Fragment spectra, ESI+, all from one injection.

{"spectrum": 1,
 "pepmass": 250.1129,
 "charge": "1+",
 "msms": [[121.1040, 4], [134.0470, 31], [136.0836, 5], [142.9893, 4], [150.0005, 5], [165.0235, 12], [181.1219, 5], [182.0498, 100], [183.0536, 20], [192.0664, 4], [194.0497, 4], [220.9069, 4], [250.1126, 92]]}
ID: Ion C11H16N5S+, likely [M+H]+ of C11H15N5S; structure open. Confidence 0.94. RT 4.0 min.
Candidates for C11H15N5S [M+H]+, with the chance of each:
- 0.34 N-(3-methylbut-2-enyl)-2-methylsulfanyl-7H-purin-6-amine, CSc1nc(NCC=C(C)C)c2[nH]cnc2n1
- 0.66 something else
Peaks:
- 250.1126 C11H16N5S+ (precursor)
- 194.0497 C7H8N5S+ (loss of C4H8)
- 182.0498 C6H8N5S+ (loss of C5H8)
- 165.0235 C6H5N4S+ (loss of C5H11N)
- 134.0470 C5H4N5+

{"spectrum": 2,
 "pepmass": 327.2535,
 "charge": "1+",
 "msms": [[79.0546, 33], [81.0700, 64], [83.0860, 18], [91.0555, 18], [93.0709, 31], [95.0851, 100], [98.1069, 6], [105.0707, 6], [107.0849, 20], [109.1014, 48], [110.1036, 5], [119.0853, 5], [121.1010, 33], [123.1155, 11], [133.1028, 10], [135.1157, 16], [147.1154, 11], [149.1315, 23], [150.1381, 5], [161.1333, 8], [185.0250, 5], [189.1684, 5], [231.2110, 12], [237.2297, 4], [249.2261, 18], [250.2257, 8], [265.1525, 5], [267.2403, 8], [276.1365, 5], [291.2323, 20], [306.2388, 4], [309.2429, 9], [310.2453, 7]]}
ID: Ion C19H35O4+, likely [M+H]+ of C19H34O4; structure open. Confidence 0.81. RT 5.8 min.
Candidates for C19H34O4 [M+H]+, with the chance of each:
- 0.30 Avocadyne Acetate, C#CCCCCCCCCCCCC(O)CC(O)COC(C)=O
- 0.05 1,2-dihydroxyheptadec-16-yn-4-yl acetate, C#CCCCCCCCCCCCC(CC(O)CO)OC(C)=O
- 0.65 something else
Peaks:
- 309.2429 C19H33O3+ (loss of H2O)
- 291.2323 C19H31O2+ (loss of 2 H2O)
- 231.2110 C17H27+ (loss of C2H8O4)
- 161.1333 C12H17+
- 121.1010 C9H13+
- 119.0853 C9H11+
- 109.1014 C8H13+
- 107.0849 C8H11+
- 105.0707 C8H9+
- 95.0851 C7H11+
- 93.0709 C7H9+
- 91.0555 C7H7+
- 83.0860 C6H11+
- 81.0700 C6H9+
- 79.0546 C6H7+

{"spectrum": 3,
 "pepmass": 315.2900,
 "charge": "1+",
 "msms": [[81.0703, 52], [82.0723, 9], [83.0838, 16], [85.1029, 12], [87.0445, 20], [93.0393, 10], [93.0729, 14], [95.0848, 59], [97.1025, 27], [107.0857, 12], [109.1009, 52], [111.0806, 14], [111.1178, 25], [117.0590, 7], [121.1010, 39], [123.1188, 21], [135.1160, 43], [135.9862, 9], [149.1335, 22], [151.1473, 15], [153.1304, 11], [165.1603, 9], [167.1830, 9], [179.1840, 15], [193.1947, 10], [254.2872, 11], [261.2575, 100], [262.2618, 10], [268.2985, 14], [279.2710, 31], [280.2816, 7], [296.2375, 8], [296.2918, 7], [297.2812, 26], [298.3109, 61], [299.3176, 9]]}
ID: The ion is C19H39O3+. This ion alone may not settle the call. Confidence 0.97. RT 6.5 min.
Peaks:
- 297.2812 C19H37O2+ (loss of H2O)
- 261.2575 C19H33+ (loss of 3 H2O)
- 149.1335 C11H17+
- 121.1010 C9H13+
- 111.1178 C8H15+
- 111.0806 C7H11O+
- 109.1009 C8H13+
- 107.0857 C8H11+
- 97.1025 C7H13+
- 87.0445 C4H7O2+
- 81.0703 C6H9+

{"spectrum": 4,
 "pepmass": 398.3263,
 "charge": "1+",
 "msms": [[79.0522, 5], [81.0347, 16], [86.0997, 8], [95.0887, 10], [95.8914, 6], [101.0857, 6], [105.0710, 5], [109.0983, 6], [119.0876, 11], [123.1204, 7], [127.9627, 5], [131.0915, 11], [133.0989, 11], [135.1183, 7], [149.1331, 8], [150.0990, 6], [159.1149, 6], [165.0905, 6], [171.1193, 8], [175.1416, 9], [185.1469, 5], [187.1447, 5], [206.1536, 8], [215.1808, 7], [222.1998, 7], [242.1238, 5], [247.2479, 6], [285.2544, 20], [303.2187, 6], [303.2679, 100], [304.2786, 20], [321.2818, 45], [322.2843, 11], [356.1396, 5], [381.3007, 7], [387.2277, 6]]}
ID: The ion is C23H44NO4+. Confidence 0.91. RT 7.3 min.
Peaks:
- 381.3007 C23H41O4+ (loss of NH3)
- 304.2786 C21H36O+•
- 303.2679 C21H35O+ (loss of C2H9NO3)
- 215.1808 C16H23+
- 149.1331 C11H17+
- 105.0710 C8H9+
- 81.0347 C5H5O+

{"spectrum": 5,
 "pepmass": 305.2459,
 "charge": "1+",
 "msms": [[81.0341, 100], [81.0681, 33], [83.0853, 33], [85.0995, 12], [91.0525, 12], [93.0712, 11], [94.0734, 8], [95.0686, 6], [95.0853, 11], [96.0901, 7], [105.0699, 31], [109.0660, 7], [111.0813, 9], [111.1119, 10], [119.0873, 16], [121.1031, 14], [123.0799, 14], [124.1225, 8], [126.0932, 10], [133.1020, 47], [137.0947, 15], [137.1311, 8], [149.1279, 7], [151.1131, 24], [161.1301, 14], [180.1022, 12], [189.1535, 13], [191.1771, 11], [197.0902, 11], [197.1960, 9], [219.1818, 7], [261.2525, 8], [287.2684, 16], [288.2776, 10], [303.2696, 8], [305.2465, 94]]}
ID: The ion is C18H34NaO2+. This ion alone may not settle the call. Confidence 0.94. RT 7.7 min.
Peaks:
- 305.2465 C18H34NaO2+ (precursor)
- 151.1131 C10H15O+
- 137.0947 C7H14NaO+
- 133.1020 C10H13+
- 123.0799 C8H11O+
- 111.0813 C7H11O+
- 109.0660 C7H9O+
- 105.0699 C8H9+
- 95.0853 C7H11+
- 93.0712 C7H9+
- 83.0853 C6H11+
- 81.0341 C5H5O+

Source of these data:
Organism or sample type: Homo sapiens
Instrument: maXis impact HD
This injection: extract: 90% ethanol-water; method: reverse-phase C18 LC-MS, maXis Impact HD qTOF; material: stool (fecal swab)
Dataset: American Gut Phase 1 - Metabolomics
Keywords: human, stool, fecal, metabolome
